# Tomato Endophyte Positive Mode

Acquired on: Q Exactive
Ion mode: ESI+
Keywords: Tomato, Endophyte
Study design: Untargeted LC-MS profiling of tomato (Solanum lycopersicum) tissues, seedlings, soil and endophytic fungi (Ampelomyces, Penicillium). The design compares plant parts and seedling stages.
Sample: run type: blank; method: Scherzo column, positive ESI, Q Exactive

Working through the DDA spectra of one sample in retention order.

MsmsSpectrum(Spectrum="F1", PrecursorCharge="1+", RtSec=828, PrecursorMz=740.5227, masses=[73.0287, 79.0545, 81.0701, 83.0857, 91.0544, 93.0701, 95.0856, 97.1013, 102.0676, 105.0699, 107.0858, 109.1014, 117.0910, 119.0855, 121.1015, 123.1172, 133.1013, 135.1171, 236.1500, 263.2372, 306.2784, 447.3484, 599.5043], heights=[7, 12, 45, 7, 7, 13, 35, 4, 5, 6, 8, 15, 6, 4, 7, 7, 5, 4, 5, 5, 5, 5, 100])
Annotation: Level 3: PE 36:4 | C41H74NO8P | [M+H]+.
Fragment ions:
  73.0287 C3H5O2+
  79.0545 C6H7+
  81.0701 C6H9+
  83.0857 C6H11+
  91.0544 C7H7+
  93.0701 C7H9+
  95.0856 C7H11+
  97.1013 C7H13+
  105.0699 C8H9+
  107.0858 C8H11+
  109.1014 C8H13+
  117.0910 C6H13O2+
  119.0855 C9H11+
  121.1015 C9H13+
  123.1172 C9H15+
  133.1013 C10H13+
  135.1171 C10H15+
  236.1500 C10H22NO5+
  263.2372 C18H31O+
  306.2784 C20H36NO+
  447.3484 C28H47O4+
  599.5043 C39H67O4+

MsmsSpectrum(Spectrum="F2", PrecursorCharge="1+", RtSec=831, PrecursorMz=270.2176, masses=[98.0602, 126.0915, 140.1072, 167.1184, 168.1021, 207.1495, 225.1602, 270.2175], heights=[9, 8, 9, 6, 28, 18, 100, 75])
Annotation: Ion C14H28N3O2+, likely [M+H]+ of C14H27N3O2; structure open.
Fragment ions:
  98.0602 C5H8NO+
  126.0915 C7H12NO+
  140.1072 C8H14NO+
  167.1184 C9H15N2O+
  168.1021 C9H14NO2+
  207.1495 C12H19N2O+ (loss of C2H9NO)
  225.1602 C12H21N2O2+ (loss of C2H7N)
  270.2175 C14H28N3O2+ precursor

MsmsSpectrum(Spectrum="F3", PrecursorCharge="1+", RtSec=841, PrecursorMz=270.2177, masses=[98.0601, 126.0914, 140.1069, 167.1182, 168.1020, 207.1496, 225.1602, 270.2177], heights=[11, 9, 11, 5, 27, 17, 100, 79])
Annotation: Ion C14H28N3O2+, likely [M+H]+ of C14H27N3O2; structure open.
Fragment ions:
  98.0601 C5H8NO+
  126.0914 C7H12NO+
  140.1069 C8H14NO+
  167.1182 C9H15N2O+
  168.1020 C9H14NO2+
  207.1496 C12H19N2O+ (loss of C2H9NO)
  225.1602 C12H21N2O2+ (loss of C2H7N)
  270.2177 C14H28N3O2+ precursor

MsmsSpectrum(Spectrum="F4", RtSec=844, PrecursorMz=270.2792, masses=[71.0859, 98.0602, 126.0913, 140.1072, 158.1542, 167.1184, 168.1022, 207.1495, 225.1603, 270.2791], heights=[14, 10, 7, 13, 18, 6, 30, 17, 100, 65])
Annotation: Not annotated.

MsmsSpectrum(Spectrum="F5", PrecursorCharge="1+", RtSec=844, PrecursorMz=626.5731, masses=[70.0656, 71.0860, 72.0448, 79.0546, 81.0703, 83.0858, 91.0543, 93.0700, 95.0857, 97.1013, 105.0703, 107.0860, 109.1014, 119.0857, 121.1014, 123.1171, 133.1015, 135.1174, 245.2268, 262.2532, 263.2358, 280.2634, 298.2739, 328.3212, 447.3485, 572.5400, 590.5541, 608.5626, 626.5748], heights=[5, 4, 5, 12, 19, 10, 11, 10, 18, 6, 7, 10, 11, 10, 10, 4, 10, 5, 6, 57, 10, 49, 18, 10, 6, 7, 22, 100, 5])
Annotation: Composition C38H76NO5+; not identified further.
Fragment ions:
  70.0656 C4H8N+
  71.0860 C5H11+
  72.0448 C3H6NO+
  79.0546 C6H7+
  81.0703 C6H9+
  83.0858 C6H11+
  91.0543 C7H7+
  93.0700 C7H9+
  95.0857 C7H11+
  97.1013 C7H13+
  105.0703 C8H9+
  107.0860 C8H11+
  109.1014 C8H13+
  119.0857 C9H11+
  121.1014 C9H13+
  123.1171 C9H15+
  133.1015 C10H13+
  135.1174 C10H15+
  245.2268 C18H29+
  262.2532 C18H32N+
  263.2358 C18H31O+
  280.2634 C18H34NO+
  298.2739 C18H36NO2+
  328.3212 C20H42NO2+
  572.5400 C38H70NO2+ (loss of 3 H2O)
  590.5541 C38H72NO3+ (loss of 2 H2O)
  608.5626 C38H74NO4+ (loss of H2O)
  626.5748 C38H76NO5+ precursor

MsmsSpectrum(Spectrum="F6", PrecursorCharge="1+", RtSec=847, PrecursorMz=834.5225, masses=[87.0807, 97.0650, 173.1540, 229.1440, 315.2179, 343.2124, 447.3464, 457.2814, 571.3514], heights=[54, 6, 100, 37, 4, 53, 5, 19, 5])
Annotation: Not annotated.

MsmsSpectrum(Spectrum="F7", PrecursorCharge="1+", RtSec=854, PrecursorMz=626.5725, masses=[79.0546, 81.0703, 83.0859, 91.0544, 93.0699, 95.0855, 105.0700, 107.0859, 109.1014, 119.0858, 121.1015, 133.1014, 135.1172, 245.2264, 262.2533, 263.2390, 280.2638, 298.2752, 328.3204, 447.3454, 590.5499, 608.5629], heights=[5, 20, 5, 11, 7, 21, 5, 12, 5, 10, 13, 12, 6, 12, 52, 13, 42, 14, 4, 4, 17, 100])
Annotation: Composition C38H76NO5+; not identified further. Class: Sphingolipids.
Fragment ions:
  79.0546 C6H7+
  81.0703 C6H9+
  83.0859 C6H11+
  91.0544 C7H7+
  93.0699 C7H9+
  95.0855 C7H11+
  105.0700 C8H9+
  107.0859 C8H11+
  109.1014 C8H13+
  119.0858 C9H11+
  121.1015 C9H13+
  133.1014 C10H13+
  135.1172 C10H15+
  245.2264 C18H29+
  262.2533 C18H32N+
  263.2390 C18H31O+
  280.2638 C18H34NO+
  298.2752 C18H36NO2+
  328.3204 C20H42NO2+
  590.5499 C38H72NO3+ (loss of 2 H2O)
  608.5629 C38H74NO4+ (loss of H2O)

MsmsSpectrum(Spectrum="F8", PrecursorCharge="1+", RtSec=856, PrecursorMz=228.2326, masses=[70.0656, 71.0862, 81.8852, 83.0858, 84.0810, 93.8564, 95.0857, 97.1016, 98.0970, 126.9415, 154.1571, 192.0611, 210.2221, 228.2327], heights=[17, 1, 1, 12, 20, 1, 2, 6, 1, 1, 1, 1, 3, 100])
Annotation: Ion C14H30NO+, likely [M+H]+ of C14H29NO; structure open.
Chance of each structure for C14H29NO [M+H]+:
  0.15 N-tetradecylidenehydroxylamine, CCCCCCCCCCCCCC=NO
  0.85 not listed
Fragment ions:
  70.0656 C4H8N+
  71.0862 C5H11+
  83.0858 C6H11+
  84.0810 C5H10N+
  95.0857 C7H11+
  97.1016 C7H13+
  98.0970 C6H12N+
  210.2221 C14H28N+ (loss of H2O)
  228.2327 C14H30NO+ precursor
